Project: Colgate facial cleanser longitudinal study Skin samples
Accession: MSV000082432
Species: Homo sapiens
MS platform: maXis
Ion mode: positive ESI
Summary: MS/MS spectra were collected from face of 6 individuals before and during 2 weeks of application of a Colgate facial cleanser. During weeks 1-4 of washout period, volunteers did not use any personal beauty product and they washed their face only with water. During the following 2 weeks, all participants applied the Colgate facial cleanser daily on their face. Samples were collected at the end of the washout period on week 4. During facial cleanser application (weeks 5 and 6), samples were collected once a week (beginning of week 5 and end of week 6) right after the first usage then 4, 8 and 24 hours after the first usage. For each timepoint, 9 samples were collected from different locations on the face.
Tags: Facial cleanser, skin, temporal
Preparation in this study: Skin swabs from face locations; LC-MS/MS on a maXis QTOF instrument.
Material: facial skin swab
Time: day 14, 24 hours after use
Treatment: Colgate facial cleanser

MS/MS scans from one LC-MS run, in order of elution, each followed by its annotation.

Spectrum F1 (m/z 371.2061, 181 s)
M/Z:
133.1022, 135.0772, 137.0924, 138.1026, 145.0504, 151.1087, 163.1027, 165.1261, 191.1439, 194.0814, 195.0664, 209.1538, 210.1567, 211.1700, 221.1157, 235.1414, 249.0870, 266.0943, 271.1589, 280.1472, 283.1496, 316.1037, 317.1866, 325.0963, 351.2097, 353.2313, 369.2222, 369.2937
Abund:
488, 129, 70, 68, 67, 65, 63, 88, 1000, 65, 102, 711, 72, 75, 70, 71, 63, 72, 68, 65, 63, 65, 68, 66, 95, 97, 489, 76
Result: The ion is C19H31O7+.

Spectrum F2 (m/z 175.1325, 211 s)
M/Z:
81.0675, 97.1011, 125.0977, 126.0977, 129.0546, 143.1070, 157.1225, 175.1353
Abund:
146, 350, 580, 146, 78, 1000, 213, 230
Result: C9H19O3+; most likely C9H18O3 as [M+H]+. No structure assigned.

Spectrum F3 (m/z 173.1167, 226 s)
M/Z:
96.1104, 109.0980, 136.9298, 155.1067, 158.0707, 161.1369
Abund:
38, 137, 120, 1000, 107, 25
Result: C9H17O3+; most likely C9H16O3 as [M+H]+. No structure assigned.
Chance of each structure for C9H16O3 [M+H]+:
- FA 9:1+1O, O=CCCCCCCCC(=O)O: 14%
- 3-(3-hydroxypentan-3-yl)oxolan-2-one, CCC(O)(CC)C1CCOC1=O: 7%
- 8-oxo-nonanoic acid, CC(=O)CCCCCCC(=O)O: 3%
- not listed: 76%

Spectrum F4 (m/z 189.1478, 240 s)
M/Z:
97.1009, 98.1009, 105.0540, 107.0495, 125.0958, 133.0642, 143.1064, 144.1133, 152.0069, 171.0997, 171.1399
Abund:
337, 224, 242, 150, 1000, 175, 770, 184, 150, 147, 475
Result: Fragments: 143.1064 C8H15O2+, 125.0958 C8H13O+. C10H21O3+; most likely C10H20O3 as [M+H]+. No structure assigned. Likely class: Fatty Acyls.
Chance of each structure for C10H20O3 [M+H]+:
- ethyl 8-hydroxyoctanoate, CCOC(=O)CCCCCCCO: 44%
- r-ethyl-3-hydroxyoctanoate, CCCCCC(O)CC(=O)OCC: 3%
- not listed: 53%

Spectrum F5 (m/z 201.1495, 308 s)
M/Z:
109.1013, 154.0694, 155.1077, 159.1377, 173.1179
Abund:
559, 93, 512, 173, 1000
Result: C11H21O3+; most likely C11H20O3 as [M+H]+. No structure assigned.

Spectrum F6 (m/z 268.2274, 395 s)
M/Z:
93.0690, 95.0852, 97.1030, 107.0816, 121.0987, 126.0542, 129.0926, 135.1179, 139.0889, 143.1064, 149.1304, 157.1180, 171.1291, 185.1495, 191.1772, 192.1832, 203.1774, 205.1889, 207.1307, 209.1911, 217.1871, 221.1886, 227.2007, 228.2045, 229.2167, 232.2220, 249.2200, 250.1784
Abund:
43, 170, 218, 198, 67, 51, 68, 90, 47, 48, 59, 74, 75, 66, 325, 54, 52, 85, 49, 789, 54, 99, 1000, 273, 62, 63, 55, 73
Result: Fragment formulas: 227.2007 C14H27O2+, 209.1911 C14H25O+, 95.0852 C7H11+. The ion is C16H30NO2+.

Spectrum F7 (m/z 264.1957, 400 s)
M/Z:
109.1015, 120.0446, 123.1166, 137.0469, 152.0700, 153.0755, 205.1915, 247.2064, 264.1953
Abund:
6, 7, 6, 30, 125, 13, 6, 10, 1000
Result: C16H26NO2+; most likely C16H25NO2 as [M+H]+. No structure assigned.
Chance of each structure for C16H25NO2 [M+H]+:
- 2-ethylhexyl 4-(methylamino)benzoate, CCCCC(CC)COC(=O)c1ccc(NC)cc1: 30%
- octan-2-yl 4-(methylamino)benzoate, CCCCCCC(C)OC(=O)c1ccc(NC)cc1: 8%
- not listed: 62%

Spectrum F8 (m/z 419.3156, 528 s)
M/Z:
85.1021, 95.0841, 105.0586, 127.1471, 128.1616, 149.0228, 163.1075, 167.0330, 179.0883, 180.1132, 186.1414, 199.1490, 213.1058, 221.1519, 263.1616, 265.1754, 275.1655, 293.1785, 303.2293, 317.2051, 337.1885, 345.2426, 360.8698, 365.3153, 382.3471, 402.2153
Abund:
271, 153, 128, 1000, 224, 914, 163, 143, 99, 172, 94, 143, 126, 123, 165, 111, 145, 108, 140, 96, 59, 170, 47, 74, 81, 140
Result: Fragment formulas: 149.0228 C8H5O3+, 127.1471 C9H19+. The ion is C26H43O4+. Likely class: Benzene and substituted derivatives.
Chance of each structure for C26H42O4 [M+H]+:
- Diisononyl phthalate, CC(C)CCCCCCOC(=O)c1ccccc1C(=O)OCCCCCCC(C)C: 10%
- CCCC(C)(C)CCCOC(=O)c1ccccc1C(=O)OCCCC(C)CC(C)C: 6%
- Bis(3,5,5-trimethylhexyl) phthalate, CC(CCOC(=O)c1ccccc1C(=O)OCCC(C)CC(C)(C)C)CC(C)(C)C: 4%
- Octyl decyl phthalate, CCCCCCCCCCOC(=O)c1ccccc1C(=O)OCCCCCCCC: 4%
- bis(3,4,4-trimethylhexyl) benzene-1,2-dicarboxylate, CCC(C)(C)C(C)CCOC(=O)c1ccccc1C(=O)OCCC(C)C(C)(C)CC: 3%
- not listed: 73%
